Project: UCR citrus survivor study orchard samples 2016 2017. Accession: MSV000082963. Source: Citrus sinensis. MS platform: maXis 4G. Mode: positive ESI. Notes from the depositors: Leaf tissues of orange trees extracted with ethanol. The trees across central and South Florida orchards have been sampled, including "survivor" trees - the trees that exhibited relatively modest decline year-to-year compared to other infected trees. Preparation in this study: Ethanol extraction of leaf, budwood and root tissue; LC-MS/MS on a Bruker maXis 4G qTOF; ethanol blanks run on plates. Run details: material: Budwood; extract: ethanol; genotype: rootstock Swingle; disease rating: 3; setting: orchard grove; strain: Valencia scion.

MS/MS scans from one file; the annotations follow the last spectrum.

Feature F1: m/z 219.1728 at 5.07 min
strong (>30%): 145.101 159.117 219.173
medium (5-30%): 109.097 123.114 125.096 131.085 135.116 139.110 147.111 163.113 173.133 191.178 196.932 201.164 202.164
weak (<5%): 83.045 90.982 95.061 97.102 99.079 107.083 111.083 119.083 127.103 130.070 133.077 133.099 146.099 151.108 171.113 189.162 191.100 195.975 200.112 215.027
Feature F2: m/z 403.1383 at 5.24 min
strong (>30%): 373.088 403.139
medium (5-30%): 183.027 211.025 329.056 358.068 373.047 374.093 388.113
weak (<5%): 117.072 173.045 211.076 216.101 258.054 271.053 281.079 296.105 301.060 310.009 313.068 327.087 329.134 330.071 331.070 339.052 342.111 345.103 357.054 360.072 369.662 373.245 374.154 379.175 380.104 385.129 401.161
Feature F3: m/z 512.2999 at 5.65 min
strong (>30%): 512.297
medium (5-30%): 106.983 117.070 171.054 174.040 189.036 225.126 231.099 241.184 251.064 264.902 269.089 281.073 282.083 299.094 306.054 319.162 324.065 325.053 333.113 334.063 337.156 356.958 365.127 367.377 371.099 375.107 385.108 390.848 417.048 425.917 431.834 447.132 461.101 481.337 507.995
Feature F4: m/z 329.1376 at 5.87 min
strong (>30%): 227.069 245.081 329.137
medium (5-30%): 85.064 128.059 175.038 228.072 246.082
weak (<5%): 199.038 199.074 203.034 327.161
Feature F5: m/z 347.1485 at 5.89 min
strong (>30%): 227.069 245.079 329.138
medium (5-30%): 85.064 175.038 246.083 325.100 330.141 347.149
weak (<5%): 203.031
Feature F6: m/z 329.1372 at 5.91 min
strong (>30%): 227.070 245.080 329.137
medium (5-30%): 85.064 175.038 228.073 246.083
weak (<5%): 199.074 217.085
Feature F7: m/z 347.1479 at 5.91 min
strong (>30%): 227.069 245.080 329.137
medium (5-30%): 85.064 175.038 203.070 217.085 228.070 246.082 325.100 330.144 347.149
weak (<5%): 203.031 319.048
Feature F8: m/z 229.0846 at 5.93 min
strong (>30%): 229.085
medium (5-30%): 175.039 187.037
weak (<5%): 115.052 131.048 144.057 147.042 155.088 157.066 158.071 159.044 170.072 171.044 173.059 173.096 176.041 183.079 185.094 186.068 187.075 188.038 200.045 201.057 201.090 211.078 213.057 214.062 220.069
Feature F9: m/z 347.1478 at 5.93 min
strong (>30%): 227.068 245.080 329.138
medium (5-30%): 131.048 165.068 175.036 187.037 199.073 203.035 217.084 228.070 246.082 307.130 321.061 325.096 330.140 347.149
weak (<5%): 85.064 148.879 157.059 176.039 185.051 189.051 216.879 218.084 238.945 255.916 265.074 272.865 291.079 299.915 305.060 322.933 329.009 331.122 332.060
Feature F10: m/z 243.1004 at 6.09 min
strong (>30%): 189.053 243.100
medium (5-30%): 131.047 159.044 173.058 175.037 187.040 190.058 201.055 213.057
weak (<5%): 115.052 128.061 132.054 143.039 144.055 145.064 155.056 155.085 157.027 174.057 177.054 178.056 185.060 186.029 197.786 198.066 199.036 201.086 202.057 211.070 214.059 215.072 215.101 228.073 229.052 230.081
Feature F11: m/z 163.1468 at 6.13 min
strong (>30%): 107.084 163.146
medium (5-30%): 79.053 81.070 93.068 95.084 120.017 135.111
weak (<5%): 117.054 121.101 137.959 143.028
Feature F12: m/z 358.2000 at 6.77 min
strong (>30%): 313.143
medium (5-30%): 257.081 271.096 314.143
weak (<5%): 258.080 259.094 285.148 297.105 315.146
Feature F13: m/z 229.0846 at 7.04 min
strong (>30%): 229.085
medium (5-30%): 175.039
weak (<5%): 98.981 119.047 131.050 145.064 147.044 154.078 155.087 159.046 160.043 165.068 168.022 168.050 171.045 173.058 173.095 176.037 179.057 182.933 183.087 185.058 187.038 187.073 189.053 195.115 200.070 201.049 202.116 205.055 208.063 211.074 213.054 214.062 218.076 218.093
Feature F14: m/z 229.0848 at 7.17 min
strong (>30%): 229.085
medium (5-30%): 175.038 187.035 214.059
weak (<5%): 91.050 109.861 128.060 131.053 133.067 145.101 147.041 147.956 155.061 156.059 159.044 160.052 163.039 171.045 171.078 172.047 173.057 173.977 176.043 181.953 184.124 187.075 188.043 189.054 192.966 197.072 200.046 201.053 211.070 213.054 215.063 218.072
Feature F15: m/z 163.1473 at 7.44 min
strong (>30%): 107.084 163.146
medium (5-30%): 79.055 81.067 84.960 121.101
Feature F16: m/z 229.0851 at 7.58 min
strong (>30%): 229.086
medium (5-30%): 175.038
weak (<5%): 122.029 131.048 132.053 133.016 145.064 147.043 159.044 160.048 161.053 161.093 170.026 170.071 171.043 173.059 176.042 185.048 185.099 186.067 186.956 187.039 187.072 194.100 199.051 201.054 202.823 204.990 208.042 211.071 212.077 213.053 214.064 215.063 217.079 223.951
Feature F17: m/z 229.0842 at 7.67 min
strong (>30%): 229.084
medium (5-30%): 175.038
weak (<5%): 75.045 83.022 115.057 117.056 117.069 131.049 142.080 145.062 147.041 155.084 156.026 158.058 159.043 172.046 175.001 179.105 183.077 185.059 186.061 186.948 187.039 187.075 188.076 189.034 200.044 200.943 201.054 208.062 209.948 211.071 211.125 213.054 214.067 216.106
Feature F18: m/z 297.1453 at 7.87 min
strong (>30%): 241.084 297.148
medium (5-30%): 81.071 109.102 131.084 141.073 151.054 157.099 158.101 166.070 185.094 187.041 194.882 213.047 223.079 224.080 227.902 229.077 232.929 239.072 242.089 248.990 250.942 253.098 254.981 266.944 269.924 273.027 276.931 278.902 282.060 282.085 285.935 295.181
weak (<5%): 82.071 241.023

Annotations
F1 (219.1728): Composition C15H23O+; not identified further.
Peak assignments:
- 97.102 = C7H13+
- 99.079 = C6H11O+
- 125.096 = C8H13O+ (C7H10 lost)
- 131.085 = C10H11+ (C5H12O lost)
- 133.099 = C10H13+ (C5H10O lost)
- 135.116 = C10H15+ (C5H8O lost)
- 139.110 = C9H15O+ (C6H8 lost)
- 145.101 = C11H13+ (C4H10O lost)
- 159.117 = C12H15+ (C3H8O lost)
- 173.133 = C13H17+ (C2H6O lost)
- 189.162 = C14H21+ (CH2O lost)
- 191.178 = C14H23+ (CO lost)
- 201.164 = C15H21+ (H2O lost)
- 219.173 = C15H23O+ (precursor)
F2 (403.1383): C21H23O8+; most likely C21H22O8 as [M+H]+. No structure assigned.
Peak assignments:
- 173.045 = C7H9O5+
- 183.027 = C8H7O5+
- 211.076 = C14H11O2+
- 281.079 = C17H13O4+
- 313.068 = C17H13O6+ (C4H10O2 lost)
- 329.134 = C19H21O5+ (C2H2O3 lost)
- 373.088 = C19H17O8+ (C2H6 lost)
- 403.139 = C21H23O8+ (precursor)
Chance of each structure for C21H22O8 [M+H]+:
- 25% Nobiletin, COc1ccc(-c2cc(=O)c3c(OC)c(OC)c(OC)c(OC)c3o2)cc1OC
- 7% COc1ccc(OC)c(-c2cc(=O)c3c(OC)c(OC)c(OC)c(OC)c3o2)c1
- 5% Hexamethylquercetagetin, COc1ccc(-c2oc3cc(OC)c(OC)c(OC)c3c(=O)c2OC)cc1OC
- 4% 2-(2,4-dimethoxyphenyl)-5,6,7,8-tetramethoxychromen-4-one, COc1ccc(-c2cc(=O)c3c(OC)c(OC)c(OC)c(OC)c3o2)c(OC)c1
- 59% none of these
F3 (512.2999): Unassigned.
F4 (329.1376): Composition C19H21O5+; not identified further.
Peak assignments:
- 85.064 = C5H9O+
- 175.038 = C10H7O3+
- 227.069 = C14H11O3+
- 245.081 = C14H13O4+ (C5H8O lost)
- 329.137 = C19H21O5+ (precursor)
Chance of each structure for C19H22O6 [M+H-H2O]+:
- 13% CC(C)CC(=O)OC1C(O)c2c(ccc3ccc(=O)oc23)OC1(C)C
- 87% none of these
F5 (347.1485): C19H23O6+; most likely C19H22O6 as [M+H]+. No structure assigned.
Peak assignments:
- 85.064 = C5H9O+
- 175.038 = C10H7O3+
- 203.031 = C11H7O4+
- 227.069 = C14H11O3+
- 245.079 = C14H13O4+
- 329.138 = C19H21O5+ (H2O lost)
- 347.149 = C19H23O6+ (precursor)
Chance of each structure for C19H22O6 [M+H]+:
- 47% CC(C)CC(=O)OC1C(O)c2c(ccc3ccc(=O)oc23)OC1(C)C
- 8% CCC(C)C(=O)OC1C(O)c2c(ccc3ccc(=O)oc23)OC1(C)C
- 3% CC(C)CC(=O)OC1c2c(ccc3ccc(=O)oc23)OC(C)(C)C1O
- 42% none of these
F6 (329.1372): Composition C19H21O5+; not identified further.
Peak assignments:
- 85.064 = C5H9O+
- 175.038 = C10H7O3+
- 199.074 = C13H11O2+
- 217.085 = C13H13O3+
- 227.070 = C14H11O3+
- 245.080 = C14H13O4+ (C5H8O lost)
- 329.137 = C19H21O5+ (precursor)
Chance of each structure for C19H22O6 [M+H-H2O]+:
- 13% CC(C)CC(=O)OC1C(O)c2c(ccc3ccc(=O)oc23)OC1(C)C
- 87% none of these
F7 (347.1479): C19H23O6+; most likely C19H22O6 as [M+H]+. No structure assigned.
Peak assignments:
- 85.064 = C5H9O+
- 175.038 = C10H7O3+
- 203.070 = C12H11O3+
- 217.085 = C13H13O3+
- 227.069 = C14H11O3+
- 245.080 = C14H13O4+
- 329.137 = C19H21O5+ (H2O lost)
- 347.149 = C19H23O6+ (precursor)
Chance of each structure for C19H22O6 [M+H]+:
- 47% CC(C)CC(=O)OC1C(O)c2c(ccc3ccc(=O)oc23)OC1(C)C
- 8% CCC(C)C(=O)OC1C(O)c2c(ccc3ccc(=O)oc23)OC1(C)C
- 3% CC(C)CC(=O)OC1c2c(ccc3ccc(=O)oc23)OC(C)(C)C1O
- 42% none of these
F8 (229.0846): C14H13O3+; most likely C14H12O3 as [M+H]+. No structure assigned.
Peak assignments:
- 131.048 = C9H7O+ (C5H6O2 lost)
- 147.042 = C9H7O2+ (C5H6O lost)
- 159.044 = C10H7O2+ (C4H6O lost)
- 173.059 = C11H9O2+ (C3H4O lost)
- 173.096 = C12H13O+ (C2O2 lost)
- 175.039 = C10H7O3+ (C4H6 lost)
- 183.079 = C13H11O+ (CH2O2 lost)
- 185.094 = C13H13O+ (CO2 lost)
- 187.037 = C11H7O3+ (C3H6 lost)
- 187.075 = C12H11O2+ (C2H2O lost)
- 201.090 = C13H13O2+ (CO lost)
- 229.085 = C14H13O3+ (precursor)
Chance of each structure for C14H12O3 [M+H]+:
- 19% Seselin, CC1(C)C=Cc2c(ccc3ccc(=O)oc23)O1
- 11% Xanthyletin, CC1(C)C=Cc2cc3ccc(=O)oc3cc2O1
- 70% none of these
F9 (347.1478): C19H23O6+; most likely C19H22O6 as [M+H]+. No structure assigned.
Peak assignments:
- 85.064 = C5H9O+
- 131.048 = C9H7O+
- 165.068 = C13H9+
- 187.037 = C11H7O3+
- 199.073 = C13H11O2+
- 217.084 = C13H13O3+
- 227.068 = C14H11O3+
- 245.080 = C14H13O4+
- 329.138 = C19H21O5+ (H2O lost)
- 347.149 = C19H23O6+ (precursor)
Chance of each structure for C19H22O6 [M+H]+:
- 47% CC(C)CC(=O)OC1C(O)c2c(ccc3ccc(=O)oc23)OC1(C)C
- 8% CCC(C)C(=O)OC1C(O)c2c(ccc3ccc(=O)oc23)OC1(C)C
- 3% CC(C)CC(=O)OC1c2c(ccc3ccc(=O)oc23)OC(C)(C)C1O
- 42% none of these
F10 (243.1004): Composition C15H15O3+; not identified further.
Peak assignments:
- 115.052 = C9H7+
- 131.047 = C9H7O+
- 145.064 = C10H9O+ (C5H6O2 lost)
- 155.085 = C12H11+ (C3H4O3 lost)
- 159.044 = C10H7O2+ (C5H8O lost)
- 173.058 = C11H9O2+ (C4H6O lost)
- 175.037 = C10H7O3+ (C5H8 lost)
- 185.060 = C12H9O2+ (C3H6O lost)
- 189.053 = C11H9O3+ (C4H6 lost)
- 201.055 = C12H9O3+ (C3H6 lost)
- 243.100 = C15H15O3+ (precursor)
F11 (163.1468): Composition C12H19+; not identified further.
Peak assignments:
- 79.053 = C6H7+ (C6H12 lost)
- 81.070 = C6H9+ (C6H10 lost)
- 93.068 = C7H9+ (C5H10 lost)
- 95.084 = C7H11+ (C5H8 lost)
- 107.084 = C8H11+ (C4H8 lost)
- 121.101 = C9H13+ (C3H6 lost)
- 163.146 = C12H19+ (precursor)
F12 (358.2000): Composition C21H28NO4+; not identified further.
Peak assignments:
- 257.081 = C15H13O4+
- 271.096 = C16H15O4+ (C5H13N lost)
- 313.143 = C19H21O4+ (C2H7N lost)
F13 (229.0846): Composition C14H13O3+; not identified further.
Peak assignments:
- 119.047 = C8H7O+
- 131.050 = C9H7O+ (C5H6O2 lost)
- 145.064 = C10H9O+ (C4H4O2 lost)
- 147.044 = C9H7O2+ (C5H6O lost)
- 165.068 = C13H9+ (CH2O2 + H2O lost)
- 173.058 = C11H9O2+ (C3H4O lost)
- 173.095 = C12H13O+ (C2O2 lost)
- 175.039 = C10H7O3+ (C4H6 lost)
- 185.058 = C12H9O2+ (C2H4O lost)
- 187.038 = C11H7O3+ (C3H6 lost)
- 187.073 = C12H11O2+ (C2H2O lost)
- 189.053 = C11H9O3+ (C3H4 lost)
- 211.074 = C14H11O2+ (H2O lost)
- 213.054 = C13H9O3+ (CH4 lost)
- 229.085 = C14H13O3+ (precursor)
F14 (229.0848): C14H13O3+; most likely C14H12O3 as [M+H]+. No structure assigned.
Peak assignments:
- 145.101 = C11H13+ (C3O3 lost)
- 159.044 = C10H7O2+ (C4H6O lost)
- 163.039 = C9H7O3+ (C5H6 lost)
- 171.078 = C12H11O+ (C2H2O2 lost)
- 175.038 = C10H7O3+ (C4H6 lost)
- 187.075 = C12H11O2+ (C2H2O lost)
- 189.054 = C11H9O3+ (C3H4 lost)
- 201.053 = C12H9O3+ (C2H4 lost)
- 213.054 = C13H9O3+ (CH4 lost)
- 229.085 = C14H13O3+ (precursor)
Chance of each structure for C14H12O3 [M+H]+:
- 18% Seselin, CC1(C)C=Cc2c(ccc3ccc(=O)oc23)O1
- 11% Xanthyletin, CC1(C)C=Cc2cc3ccc(=O)oc3cc2O1
- 71% none of these
F15 (163.1473): Composition C12H19+; not identified further.
Peak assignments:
- 79.055 = C6H7+ (C6H12 lost)
- 107.084 = C8H11+ (C4H8 lost)
- 121.101 = C9H13+ (C3H6 lost)
- 163.146 = C12H19+ (precursor)
F16 (229.0851): C14H13O3+; most likely C14H12O3 as [M+H]+. No structure assigned.
Peak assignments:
- 131.048 = C9H7O+ (C5H6O2 lost)
- 145.064 = C10H9O+ (C4H4O2 lost)
- 147.043 = C9H7O2+ (C5H6O lost)
- 159.044 = C10H7O2+ (C4H6O lost)
- 171.043 = C11H7O2+ (C3H6O lost)
- 173.059 = C11H9O2+ (C3H4O lost)
- 175.038 = C10H7O3+ (C4H6 lost)
- 187.039 = C11H7O3+ (C3H6 lost)
- 201.054 = C12H9O3+ (C2H4 lost)
- 213.053 = C13H9O3+ (CH4 lost)
- 229.086 = C14H13O3+ (precursor)
Chance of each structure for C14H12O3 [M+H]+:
- 18% Seselin, CC1(C)C=Cc2c(ccc3ccc(=O)oc23)O1
- 11% Xanthyletin, CC1(C)C=Cc2cc3ccc(=O)oc3cc2O1
- 71% none of these
F17 (229.0842): C14H13O3+; most likely C14H12O3 as [M+H]+. No structure assigned.
Peak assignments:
- 117.069 = C9H9+
- 131.049 = C9H7O+ (C5H6O2 lost)
- 155.084 = C12H11+ (C2H2O3 lost)
- 159.043 = C10H7O2+ (C4H6O lost)
- 175.038 = C10H7O3+ (C4H6 lost)
- 185.059 = C12H9O2+ (C2H4O lost)
- 187.039 = C11H7O3+ (C3H6 lost)
- 187.075 = C12H11O2+ (C2H2O lost)
- 201.054 = C12H9O3+ (C2H4 lost)
- 213.054 = C13H9O3+ (CH4 lost)
- 229.084 = C14H13O3+ (precursor)
Chance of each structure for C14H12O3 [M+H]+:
- 18% Seselin, CC1(C)C=Cc2c(ccc3ccc(=O)oc23)O1
- 11% Xanthyletin, CC1(C)C=Cc2cc3ccc(=O)oc3cc2O1
- 71% none of these
F18 (297.1453): Unknown.
